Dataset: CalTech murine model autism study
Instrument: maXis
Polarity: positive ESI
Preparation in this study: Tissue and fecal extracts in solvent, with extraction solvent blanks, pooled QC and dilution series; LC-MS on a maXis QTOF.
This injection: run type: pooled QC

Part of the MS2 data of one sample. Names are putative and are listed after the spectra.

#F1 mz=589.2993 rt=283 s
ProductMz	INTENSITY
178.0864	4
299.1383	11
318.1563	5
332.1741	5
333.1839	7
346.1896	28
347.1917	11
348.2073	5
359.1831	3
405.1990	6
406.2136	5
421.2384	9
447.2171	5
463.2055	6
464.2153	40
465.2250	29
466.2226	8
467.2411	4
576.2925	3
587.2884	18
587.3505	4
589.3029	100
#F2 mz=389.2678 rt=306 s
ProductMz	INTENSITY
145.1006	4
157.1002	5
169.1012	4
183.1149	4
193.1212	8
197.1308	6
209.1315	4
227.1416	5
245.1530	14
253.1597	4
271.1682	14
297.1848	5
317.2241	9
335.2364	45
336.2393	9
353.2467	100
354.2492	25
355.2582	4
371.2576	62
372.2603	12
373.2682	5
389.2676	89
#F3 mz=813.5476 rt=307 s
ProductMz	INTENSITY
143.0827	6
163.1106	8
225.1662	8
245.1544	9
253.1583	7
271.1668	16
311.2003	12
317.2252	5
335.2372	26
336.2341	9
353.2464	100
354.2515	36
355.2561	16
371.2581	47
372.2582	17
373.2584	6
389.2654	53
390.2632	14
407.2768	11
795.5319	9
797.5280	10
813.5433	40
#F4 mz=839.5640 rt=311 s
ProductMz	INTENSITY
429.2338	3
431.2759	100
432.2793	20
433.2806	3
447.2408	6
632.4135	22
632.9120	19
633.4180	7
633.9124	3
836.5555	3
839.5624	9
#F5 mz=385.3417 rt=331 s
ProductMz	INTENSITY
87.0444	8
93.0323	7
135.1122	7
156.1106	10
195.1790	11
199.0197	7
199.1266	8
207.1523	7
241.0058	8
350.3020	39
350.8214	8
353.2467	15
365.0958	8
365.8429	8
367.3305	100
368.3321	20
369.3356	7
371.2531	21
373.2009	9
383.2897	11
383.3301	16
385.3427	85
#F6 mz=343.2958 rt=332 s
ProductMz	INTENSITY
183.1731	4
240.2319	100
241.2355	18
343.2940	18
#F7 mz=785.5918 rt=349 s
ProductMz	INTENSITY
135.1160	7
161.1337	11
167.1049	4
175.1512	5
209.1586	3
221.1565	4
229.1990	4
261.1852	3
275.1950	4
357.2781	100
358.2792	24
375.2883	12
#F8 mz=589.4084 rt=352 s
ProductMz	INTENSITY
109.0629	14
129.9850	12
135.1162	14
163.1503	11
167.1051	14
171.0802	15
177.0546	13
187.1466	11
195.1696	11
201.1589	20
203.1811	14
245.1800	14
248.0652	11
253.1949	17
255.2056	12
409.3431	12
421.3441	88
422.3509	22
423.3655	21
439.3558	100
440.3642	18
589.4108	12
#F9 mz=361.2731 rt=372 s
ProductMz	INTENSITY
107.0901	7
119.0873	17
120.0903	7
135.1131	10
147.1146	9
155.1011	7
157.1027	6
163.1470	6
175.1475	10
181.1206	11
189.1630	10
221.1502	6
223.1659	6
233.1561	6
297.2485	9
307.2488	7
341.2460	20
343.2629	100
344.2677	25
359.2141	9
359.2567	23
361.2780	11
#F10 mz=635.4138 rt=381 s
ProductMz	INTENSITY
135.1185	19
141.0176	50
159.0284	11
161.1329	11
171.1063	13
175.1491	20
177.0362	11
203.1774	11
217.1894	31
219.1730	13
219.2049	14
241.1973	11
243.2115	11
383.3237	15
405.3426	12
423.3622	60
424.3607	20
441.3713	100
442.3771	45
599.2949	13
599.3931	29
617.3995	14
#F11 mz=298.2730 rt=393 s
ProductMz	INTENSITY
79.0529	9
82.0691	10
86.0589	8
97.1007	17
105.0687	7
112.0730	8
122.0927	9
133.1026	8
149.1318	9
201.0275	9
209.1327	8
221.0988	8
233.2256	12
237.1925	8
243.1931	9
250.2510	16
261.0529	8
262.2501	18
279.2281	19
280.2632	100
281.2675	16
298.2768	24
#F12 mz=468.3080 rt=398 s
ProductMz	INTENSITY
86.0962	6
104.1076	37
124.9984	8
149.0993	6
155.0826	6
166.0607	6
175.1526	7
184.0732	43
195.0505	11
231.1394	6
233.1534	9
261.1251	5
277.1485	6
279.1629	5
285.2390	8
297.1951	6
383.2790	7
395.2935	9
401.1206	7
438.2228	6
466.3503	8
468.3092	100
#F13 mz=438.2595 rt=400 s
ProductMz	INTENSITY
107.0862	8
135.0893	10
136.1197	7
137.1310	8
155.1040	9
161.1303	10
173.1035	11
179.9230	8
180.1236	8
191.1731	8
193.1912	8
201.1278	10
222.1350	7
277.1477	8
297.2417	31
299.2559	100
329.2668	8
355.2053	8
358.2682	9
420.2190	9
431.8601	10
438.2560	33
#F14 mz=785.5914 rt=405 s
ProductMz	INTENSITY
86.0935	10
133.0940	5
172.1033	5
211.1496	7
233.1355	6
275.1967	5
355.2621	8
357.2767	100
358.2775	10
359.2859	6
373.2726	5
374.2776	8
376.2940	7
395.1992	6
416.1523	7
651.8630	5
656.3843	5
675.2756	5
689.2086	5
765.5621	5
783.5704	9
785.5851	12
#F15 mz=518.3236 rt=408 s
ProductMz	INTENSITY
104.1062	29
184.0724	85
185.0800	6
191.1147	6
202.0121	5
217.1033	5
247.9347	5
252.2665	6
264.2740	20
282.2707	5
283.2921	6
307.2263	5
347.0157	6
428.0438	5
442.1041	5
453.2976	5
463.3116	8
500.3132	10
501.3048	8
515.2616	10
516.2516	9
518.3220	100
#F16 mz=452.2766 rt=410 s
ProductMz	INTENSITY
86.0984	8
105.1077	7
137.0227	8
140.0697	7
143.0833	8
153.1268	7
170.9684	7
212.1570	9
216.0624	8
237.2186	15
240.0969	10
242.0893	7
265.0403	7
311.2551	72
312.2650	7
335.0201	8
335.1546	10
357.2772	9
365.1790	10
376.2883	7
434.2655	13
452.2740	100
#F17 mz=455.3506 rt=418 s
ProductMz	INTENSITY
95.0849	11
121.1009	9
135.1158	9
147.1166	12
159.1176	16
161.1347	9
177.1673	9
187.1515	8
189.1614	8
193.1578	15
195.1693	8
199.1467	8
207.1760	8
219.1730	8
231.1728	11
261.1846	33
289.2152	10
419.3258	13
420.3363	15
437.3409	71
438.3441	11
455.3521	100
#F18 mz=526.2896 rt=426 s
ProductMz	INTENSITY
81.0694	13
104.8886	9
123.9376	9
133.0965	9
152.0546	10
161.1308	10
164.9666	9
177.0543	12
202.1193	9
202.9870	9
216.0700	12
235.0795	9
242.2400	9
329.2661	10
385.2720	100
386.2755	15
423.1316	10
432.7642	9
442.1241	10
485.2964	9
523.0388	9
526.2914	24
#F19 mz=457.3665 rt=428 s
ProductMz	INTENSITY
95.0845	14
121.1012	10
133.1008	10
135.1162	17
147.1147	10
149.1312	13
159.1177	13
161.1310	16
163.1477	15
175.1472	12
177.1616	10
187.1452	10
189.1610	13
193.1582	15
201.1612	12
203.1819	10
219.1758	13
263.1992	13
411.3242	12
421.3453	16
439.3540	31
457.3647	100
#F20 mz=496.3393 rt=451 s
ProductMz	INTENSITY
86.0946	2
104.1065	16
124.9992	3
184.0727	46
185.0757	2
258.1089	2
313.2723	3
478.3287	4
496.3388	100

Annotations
F1 (589.2993): C33H41N4O6+; most likely C33H40N4O6 as [M+H]+. No structure assigned.
Chance of each structure for C33H40N4O6 [M+H]+: CC=C1C(=Cc2[nH]c(C=C3N=C(CC4NC(=O)C(CC)=C4C)C(C)=C3CCC(=O)O)c(CCC(=O)O)c2C)NC(=O)C1C (in silico) (0.11); none of these (0.89)
Assigned peaks: 178.0864 = C10H12NO2+; 299.1383 = C17H19N2O3+; 318.1563 = C17H22N2O4+•; 332.1741 = C21H22N3O+; 333.1839 = C23H25O2+; 346.1896 = C22H24N3O+; 348.2073 = C24H28O2+•; 359.1831 = C21H27O5+; 405.1990 = C21H29N2O6+ loss of C12H12N2; 406.2136 = C29H28NO+ loss of C4H13N3O5; 447.2171 = C31H29NO2+•; 464.2153 = C26H30N3O5+ loss of C7H11NO; 465.2250 = C28H33O6+ loss of C5H8N4; 589.3029 = precursor
F2 (389.2678): Ion formula C24H37O4+; adduct and structure open. Possibly an in-source product of F3.
Assigned peaks: 145.1006 = C11H13+; 157.1002 = C12H13+; 169.1012 = C13H13+; 193.1212 = C12H17O2+ loss of C12H20O2; 197.1308 = C15H17+ loss of C9H20O4; 209.1315 = C16H17+ loss of C8H20O4; 227.1416 = C16H19O+ loss of C8H18O3; 245.1530 = C16H21O2+ loss of C8H16O2; 271.1682 = C18H23O2+ loss of C6H14O2; 317.2241 = C24H29+ loss of H8O4; 335.2364 = C24H31O+ loss of 3 H2O; 353.2467 = C24H33O2+ loss of 2 H2O; 371.2576 = C24H35O3+ loss of H2O; 389.2676 = precursor
F3 (813.5476): Ion formula C48H77O10+; adduct and structure open.
Assigned peaks: 163.1106 = C11H15O+; 253.1583 = C18H21O+; 271.1668 = C18H23O2+; 311.2003 = C21H27O2+; 317.2252 = C24H29+; 335.2372 = C24H31O+; 353.2464 = C24H33O2+; 371.2581 = C24H35O3+; 373.2584 = C20H37O6+; 389.2654 = C24H37O4+; 407.2768 = C24H39O5+; 813.5433 = precursor
F4 (839.5640): Best ion formula, uncertain: C48H80NaO10+. This ion alone may not settle the call.
F5 (385.3417): Ion formula C22H45N2O3+; adduct and structure open.
Assigned peaks: 87.0444 = C4H7O2+; 93.0323 = C6H5O+; 135.1122 = C5H15N2O2+; 350.3020 = C22H40NO2+ loss of H2O + NH3; 367.3305 = C22H43N2O2+ loss of H2O; 385.3427 = precursor
F6 (343.2958): Ion formula C19H39N2O3+; adduct and structure open. Class: Carboxylic acids and derivatives.
Assigned peaks: 240.2319 = C15H30NO+ loss of C4H9NO2; 343.2940 = precursor
F7 (785.5918): Ion formula C48H81O8+; adduct and structure open. Class: Steroids and steroid derivatives.
Assigned peaks: 135.1160 = C10H15+; 357.2781 = C24H37O2+; 375.2883 = C24H39O3+
F8 (589.4084): Ion formula C35H57O7+; adduct and structure open.
Assigned peaks: 135.1162 = C10H15+; 167.1051 = C10H15O2+; 171.0802 = C12H11O+; 177.0546 = C10H9O3+; 187.1466 = C14H19+; 253.1949 = C19H25+; 409.3431 = C29H45O+ loss of C6H12O6; 421.3441 = C30H45O+ loss of C5H12O6; 422.3509 = C30H46O+•; 439.3558 = C30H47O2+ loss of C5H10O5; 440.3642 = C30H48O2+•; 589.4108 = precursor
F9 (361.2731): Ion formula C23H37O3+; adduct and structure open.
Chance of each structure for C23H36O3 [M+H]+: CC(CC(=O)O)C1CCC2C3CC=C4CC(O)CCC4(C)C3CCC12C (0.10); CC12CCC3(OCCO3)C(C)(C)C1=CCC1C2CCC2(C)C(O)CCC12 (0.07); none of these (0.83)
Assigned peaks: 163.1470 = C12H19+ loss of C11H18O3; 175.1475 = C13H19+ loss of C10H18O3; 181.1206 = C11H17O2+ loss of C12H20O; 189.1630 = C14H21+ loss of C9H16O3; 343.2629 = C23H35O2+ loss of H2O
F10 (635.4138): Ion formula C36H59O9+; adduct and structure open.
Assigned peaks: 141.0176 = C6H5O4+; 159.0284 = C6H7O5+; 219.1730 = C15H23O+; 423.3622 = C30H47O+; 441.3713 = C30H49O2+ loss of C6H10O7; 599.3931 = C36H55O7+ loss of 2 H2O; 617.3995 = C36H57O8+ loss of H2O
F11 (298.2730): Ion formula C18H36NO2+; adduct and structure open.
Assigned peaks: 79.0529 = C6H7+; 86.0589 = C4H8NO+; 97.1007 = C7H13+; 105.0687 = C8H9+ loss of C10H27NO2; 149.1318 = C11H17+ loss of C7H19NO2; 233.2256 = C17H29+ loss of CH7NO2; 250.2510 = C17H32N+ loss of CH4O2; 280.2632 = C18H34NO+ loss of H2O
F12 (468.3080): [M+H]+ of LPC 14:0, C22H46NO7P (rule-based lipid annotation). Branching and the place of the chain on the backbone are not determined.
Assigned peaks: 86.0962 = C5H12N+; 124.9984 = C2H6O4P+; 155.0826 = C5H16O3P+; 184.0732 = C5H15NO4P+; 233.1534 = C15H21O2+; 468.3092 = precursor
F13 (438.2595): [M+H]+ of LPE 15:1, C20H40NO7P (rule-based lipid annotation). Double-bond position and branching are not determined.
Assigned peaks: 137.1310 = C10H17+; 297.2417 = C18H33O3+ loss of C2H8NO4P; 299.2559 = C18H35O3+ loss of C2H6NO4P; 329.2668 = C19H37O4+ loss of CH4NO3P; 438.2560 = precursor
F14 (785.5914): Ion formula C48H81O8+; adduct and structure open.
Assigned peaks: 355.2621 = C24H35O2+; 357.2767 = C24H37O2+; 373.2726 = C24H37O3+; 395.1992 = C28H27O2+; 785.5851 = precursor
F15 (518.3236): Fragments are those of a lysophosphatidylcholine. Mass fits LPC 18:3, C26H48NO7P, as [M+H]+. Double-bond position and branching are not determined.
Assigned peaks: 104.1062 = C5H14NO+; 184.0724 = C5H15NO4P+; 185.0800 = C9H13O4+; 252.2665 = C17H34N+; 307.2263 = C19H31O3+; 500.3132 = C26H47NO6P+ loss of H2O; 518.3220 = precursor
F16 (452.2766): LPE 16:1, C21H42NO7P, [M+H]+; lysophosphatidylethanolamine by its class-specific fragments.
Assigned peaks: 137.0227 = C7H5O3+; 140.0697 = C7H10NO2+; 153.1268 = C10H17O+; 170.9684 = C2H4O7P+; 216.0624 = C5H15NO6P+; 311.2551 = C19H35O3+ loss of C2H8NO4P; 434.2655 = C21H41NO6P+ loss of H2O; 452.2740 = precursor
F17 (455.3506): Ion formula C30H47O3+; adduct and structure open.
Assigned peaks: 95.0849 = C7H11+; 121.1009 = C9H13+; 135.1158 = C10H15+; 147.1166 = C11H15+; 193.1578 = C13H21O+; 199.1467 = C15H19+; 219.1730 = C15H23O+; 231.1728 = C16H23O+; 261.1846 = C17H25O2+ loss of C13H22O; 289.2152 = C19H29O2+ loss of C11H18O; 420.3363 = C30H44O+•; 437.3409 = C30H45O2+ loss of H2O; 455.3521 = precursor
F18 (526.2896): Level 3: LPE 22:6 | C27H44NO7P | [M+H]+.
Assigned peaks: 81.0694 = C6H9+; 161.1308 = C12H17+; 177.0543 = C10H9O3+; 329.2661 = C19H37O4+ loss of C8H8NO3P; 385.2720 = C25H37O3+ loss of C2H8NO4P; 526.2914 = precursor
F19 (457.3665): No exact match. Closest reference: Soyaspongenol C, CC1(C)C=CC2(C)CCC3(C)C(=CCC4C5(C)CCC(O)C(C)(CO)C5CCC43C)C2C1 ([M+H]+ 441.3727), shifted by +15.9949 (+O). (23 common, 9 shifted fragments) Ion C30H49O3+, neutral C30H48O3. Treat the relationship as a lead only.
Assigned peaks: 95.0845 = C7H11+; 121.1012 = C9H13+; 133.1008 = C10H13+; 135.1162 = C10H15+; 149.1312 = C11H17+; 161.1310 = C12H17+; 163.1477 = C12H19+; 175.1472 = C13H19+; 193.1582 = C13H21O+; 263.1992 = C17H27O2+ loss of C13H22O; 439.3540 = C30H47O2+ loss of H2O; 457.3647 = precursor
F20 (496.3393): [M+H]+ of LPC 16:0, C24H50NO7P (rule-based lipid annotation).
Assigned peaks: 104.1065 = C5H14NO+; 124.9992 = C2H6O4P+; 184.0727 = C5H15NO4P+; 313.2723 = C19H37O3+ loss of C5H14NO4P; 478.3287 = C24H49NO6P+ loss of H2O; 496.3388 = precursor
